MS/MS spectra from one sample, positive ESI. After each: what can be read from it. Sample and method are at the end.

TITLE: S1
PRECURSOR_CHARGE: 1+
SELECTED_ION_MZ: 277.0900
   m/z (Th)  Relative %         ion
    98.0718           2
   114.0667           2
   115.0370          36 C3H8NaO3+ (loss of C6H10O5)
   164.9205           2
   185.0423          29 C6H10NaO5+ (loss of C3H8O3)
   197.8915           1
   253.8827           1
   277.0897         100 C9H18NaO8+ (precursor)
Call: Likely formula C9H18O8 ([M+Na]+, ion C9H18NaO8+). Eluted at 0.5 min.
Ranked candidates for C9H18O8 [M+Na]+: OCC(O)COC1OC(CO)C(O)C(O)C1O: 21%; 2-(alpha-galactosyl)glycerol, OCC(CO)OC1OC(CO)C(O)C(O)C1O: 11%; other: 68%

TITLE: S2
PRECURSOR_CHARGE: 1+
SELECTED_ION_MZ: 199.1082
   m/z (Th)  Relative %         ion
   100.0400           9 C4H6NO2+ (loss of C5H9NO)
   112.0764           2 C6H10NO+ (loss of C3H5NO2)
   121.1015           1
   139.0505           1 C6H7N2O2+ (loss of C3H8O)
   139.0865           3 C7H11N2O+ (loss of C2H4O2)
   140.0710           3 C7H10NO2+ (loss of C2H5NO)
   153.1025          22 C8H13N2O+ (loss of CH2O2)
   157.0609           3 C6H9N2O3+ (loss of C3H6)
   157.9737           2
   171.1128          19 C8H15N2O2+ (loss of CO)
   181.0596           1
   181.0970          12 C9H13N2O2+ (loss of H2O)
   181.1333           3
   199.1081         100 C9H15N2O3+ (precursor)
Call: The ion is C9H15N2O3+. Class: Carboxylic acids and derivatives. Eluted at 0.7 min.

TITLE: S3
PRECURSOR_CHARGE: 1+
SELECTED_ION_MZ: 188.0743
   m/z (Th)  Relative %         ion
    84.0815          71 C5H10N+ (loss of C3H4O2S)
    86.0066          11 C3H4NS+ (loss of C5H10O2)
    86.9906          14 C3H3OS+ (loss of C5H11NO)
   100.0220           3
   105.0010          20 C3H5O2S+ (loss of C5H9N)
   142.0688          61 C7H12NS+ (loss of CH2O2)
   164.9837           3
   188.0744         100 C8H14NO2S+ (precursor)
Call: Likely formula C8H13NO2S ([M+H]+, ion C8H14NO2S+). Class: Carboxylic acids and derivatives. Eluted at 2.7 min.
Ranked candidates for C8H13NO2S [M+H]+: 2-butan-2-yl-4,5-dihydro-1,3-thiazole-4-carboxylic acid, CCC(C)C1=NC(C(=O)O)CS1: 34%; CCCCC1=NC(C(=O)O)CS1 (in silico): 11%; other: 55%

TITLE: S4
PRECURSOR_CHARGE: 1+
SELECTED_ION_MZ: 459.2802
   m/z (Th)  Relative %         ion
    87.0448           7   C4H7O2+
    89.0604         100   C4H9O2+
   133.0862          54  C6H13O3+
   177.1122          14  C8H17O4+
Call: The ion is C20H43O11+. Class: Organooxygen compounds. Eluted at 3.9 min.

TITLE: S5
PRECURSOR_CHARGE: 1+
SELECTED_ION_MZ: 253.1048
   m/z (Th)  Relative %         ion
    93.0707           3 C7H9+ (loss of C4H9NaO5)
   111.0811          13 C7H11O+ (loss of C4H7NaO4)
   170.9584           2
   193.0838          59 C9H14NaO3+ (loss of C2H4O2)
   193.1213           5
   225.0879           4
   253.1049         100 C11H18NaO5+ (precursor)
Call: Likely formula C11H18O5 ([M+Na]+, ion C11H18NaO5+). Eluted at 4.7 min.

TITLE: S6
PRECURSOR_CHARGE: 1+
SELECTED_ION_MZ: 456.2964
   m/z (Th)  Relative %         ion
    91.9224           5
    93.0703           4
   101.0605           6   C5H9O2+
   105.0700           4     C8H9+
   107.0860           6    C8H11+
   119.0862           5    C9H11+
   129.0551           4   C6H9O3+
   139.0753           6  C8H11O2+
   143.0857           5   C11H11+
   145.1015           6   C11H13+
   157.1016           5   C12H13+
   159.1176           4   C12H15+
   169.1012           5   C13H13+
   199.1492           6   C15H19+
   211.1479           5
   213.1639          80   C16H21+
   223.1483           6   C17H19+
   241.1599           9  C17H21O+
   303.2122           4
   339.2323          32 C23H31O2+ (loss of CH11NO5)
   349.2179           7
   357.2428         100 C23H33O3+ (loss of CH9NO4)
   357.2873           5
   367.2275          29 C24H31O3+ (loss of H11NO4)
   375.2516          14
   385.2372          62
   403.2477          57
   421.2597          17 C24H37O6+ (loss of H2O + NH3)
Call: Likely formula C24H38O7 ([M+NH4]+, ion C24H42NO7+). Class: Steroids and steroid derivatives. Eluted at 5.7 min.

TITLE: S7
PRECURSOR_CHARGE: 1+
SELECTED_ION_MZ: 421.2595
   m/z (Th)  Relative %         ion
    93.0706          11     C7H9+
    95.0865          15    C7H11+
   105.0708          12     C8H9+
   107.0864          17    C8H11+
   119.0864          16    C9H11+
   121.1020          11    C9H13+
   131.0860          13   C10H11+
   139.0757           9  C8H11O2+
   145.1020          15   C11H13+
   157.1019           9   C12H13+
   159.1170          10   C12H15+
   183.1182          15   C14H15+
   197.1333          11   C15H17+
   199.1483          13   C15H19+
   209.1331           9   C16H17+
   211.1486          11   C16H19+
   213.1640         100   C16H21+
   223.1501          15
   241.1587           9 C17H21O+ (loss of C7H16O5)
   321.2217          26 C23H29O+ (loss of CH8O5)
   331.2089           9
   339.2335          43 C23H31O2+ (loss of CH6O4)
   349.2182          34 C24H29O2+ (loss of H8O4)
   357.2424          91 C23H33O3+ (loss of CH2O2 + H2O)
   367.2277          97 C24H31O3+ (loss of 3 H2O)
   385.2379          89 C24H33O4+ (loss of 2 H2O)
   403.2485          74 C24H35O5+ (loss of H2O)
   421.2618          69 C24H37O6+ (precursor)
Call: The ion is C24H37O6+. Class: Steroids and steroid derivatives. Eluted at 5.7 min.

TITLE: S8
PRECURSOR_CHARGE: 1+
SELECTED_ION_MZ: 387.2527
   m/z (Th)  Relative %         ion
    81.0708          12
    93.0704           8     C7H9+
    95.0863          12    C7H11+
   105.0704           7     C8H9+
   133.1018           8   C10H13+
   145.1019          11   C11H13+
   147.1173           9   C11H15+
   157.1018          13   C12H13+
   159.1177          10   C12H15+
   169.1018           6   C13H13+
   175.1131           9  C12H15O+
   183.1175           8   C14H15+
   209.1330          11 C16H17+ (loss of C8H18O4)
   211.1498           8 C16H19+ (loss of C8H16O4)
   223.1491          11 C17H19+ (loss of C7H16O4)
   227.1432           7 C16H19O+ (loss of C8H16O3)
   237.1646           7 C18H21+ (loss of C6H14O4)
   239.1436           9 C17H19O+ (loss of C7H16O3)
   257.1544           6 C17H21O2+ (loss of C7H14O2)
   305.2270           8 C23H29+ (loss of CH6O4)
   315.2099           6
   323.2383           9 C23H31O+ (loss of CH2O2 + H2O)
   325.2173           8
   333.2214          27 C24H29O+ (loss of 3 H2O)
   341.2487          11 C23H33O2+ (loss of CH2O2)
   351.2323         100 C24H31O2+ (loss of 2 H2O)
   369.2426          89 C24H33O3+ (loss of H2O)
   387.2527          53 C24H35O4+ (precursor)
Call: Level 3: related to the [M+H-H2O]+ ion of Dehydrocholic acid, CC(CCC(=O)O)C1CCC2C3C(=O)CC4CC(=O)CCC4(C)C3CC(=O)C12C, with +H2 (+2.0157 Da). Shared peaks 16, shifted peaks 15. Ion formula C24H35O4+. The formula is firmer than the structure. Eluted at 6.4 min.

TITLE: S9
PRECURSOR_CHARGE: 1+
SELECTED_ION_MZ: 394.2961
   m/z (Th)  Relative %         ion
    79.0549           4
    81.0705           8     C6H9+
    85.0291          96   C4H5O2+
    93.0706          13     C7H9+
    95.0862           7    C7H11+
    96.0453           3
   107.0860          10    C8H11+
   109.1014           5    C8H13+
   121.1010          10    C9H13+
   131.0857           4
   135.1171           5   C10H15+
   144.1024           8 C7H14NO2+
   149.1329           3
   157.0496           4   C7H9O4+
   191.1795          11   C14H23+
   215.1802           4 C16H23+ (loss of C7H17NO4)
   233.1900           4
   310.0722           4
   394.2956         100 C23H40NO4+ (precursor)
Call: The ion is C23H40NO4+. Class: Fatty Acyls. Eluted at 8.6 min.

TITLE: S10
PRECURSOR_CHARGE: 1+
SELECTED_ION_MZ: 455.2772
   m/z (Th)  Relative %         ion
    83.0862           5    C6H11+
    95.0864           3
    97.1017           6    C7H13+
    98.9847          48    H4O4P+
   111.1179           3
   155.0106         100  C3H8O5P+
   173.0211          12 C3H10O6P+
   229.0473          16 C6H14O7P+
   314.2765           5
Call: Likely formula C21H43O8P ([M+H]+, ion C21H44O8P+). Class: Glycerophospholipids. Eluted at 9.3 min.

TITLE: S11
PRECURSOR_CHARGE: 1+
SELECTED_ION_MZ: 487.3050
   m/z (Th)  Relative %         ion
    81.0707           9     C6H9+
    93.0703           5     C7H9+
    95.0861          14    C7H11+
   107.0861           6    C8H11+
   109.1017          10    C8H13+
   121.1018           6    C9H13+
   123.1172           8    C9H15+
   133.1014           3
   135.1173           5   C10H15+
   147.1171           4
   151.0757           4
   151.1123           3
   161.1329           3
   169.0863           4
   181.0863           5 C10H13O3+
   195.1023           4 C11H15O3+
   197.0811         100 C10H13O4+
   211.0970           3
   219.1021           3
   231.1015           8 C14H15O3+
   235.0965           4
   237.1124          10 C13H17O4+
   291.2321           3
   469.2950           3
Call: The ion is C29H43O6+. Class: Prenol lipids. Eluted at 10.3 min.

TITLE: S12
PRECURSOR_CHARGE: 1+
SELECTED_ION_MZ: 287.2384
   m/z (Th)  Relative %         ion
    81.0706          12     C6H9+
    85.1018           5    C6H13+
    91.9226           5
    95.0861           9 C7H11+ (loss of C13H20O)
   105.0705          32 C8H9+ (loss of C12H22O)
   109.1019          11 C8H13+ (loss of C12H18O)
   117.0702          11 C9H9+ (loss of C11H22O)
   121.1017           7 C9H13+ (loss of C11H18O)
   123.1174           8 C9H15+ (loss of C11H16O)
   131.0856          25 C10H11+ (loss of C10H20O)
   133.1015           9 C10H13+ (loss of C10H18O)
   135.1171           9 C10H15+ (loss of C10H16O)
   137.1329           7 C10H17+ (loss of C10H14O)
   145.1017           9 C11H13+ (loss of C9H18O)
   147.1173           7 C11H15+ (loss of C9H16O)
   149.1328           9 C11H17+ (loss of C9H14O)
   157.1016          12 C12H13+ (loss of C8H18O)
   161.0964           8 C11H13O+ (loss of C9H18)
   163.1486           9 C12H19+ (loss of C8H12O)
   171.1172          12 C13H15+ (loss of C7H16O)
   175.1123           7 C12H15O+ (loss of C8H16)
   177.1643           5 C13H21+ (loss of C7H10O)
   185.1339           6 C14H17+ (loss of C6H14O)
   203.1799          12 C15H23+ (loss of C5H8O)
   213.1640           7 C16H21+ (loss of C4H10O)
   243.2105          11
   269.2264          47 C20H29+ (loss of H2O)
   287.2374         100 C20H31O+ (precursor)
Call: The ion is C20H31O+. Eluted at 10.4 min.

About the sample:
Organism: Mus musculus
Instrument: Q Exactive
Study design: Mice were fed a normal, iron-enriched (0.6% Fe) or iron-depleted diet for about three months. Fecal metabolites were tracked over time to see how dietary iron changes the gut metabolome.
Sample: extract: methanol-water (4:1); method: C18 reverse phase, positive ESI, Q Exactive; material: feces; health: healthy
Data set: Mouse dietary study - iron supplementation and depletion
Keywords: Dietary study, iron, metals
MassIVE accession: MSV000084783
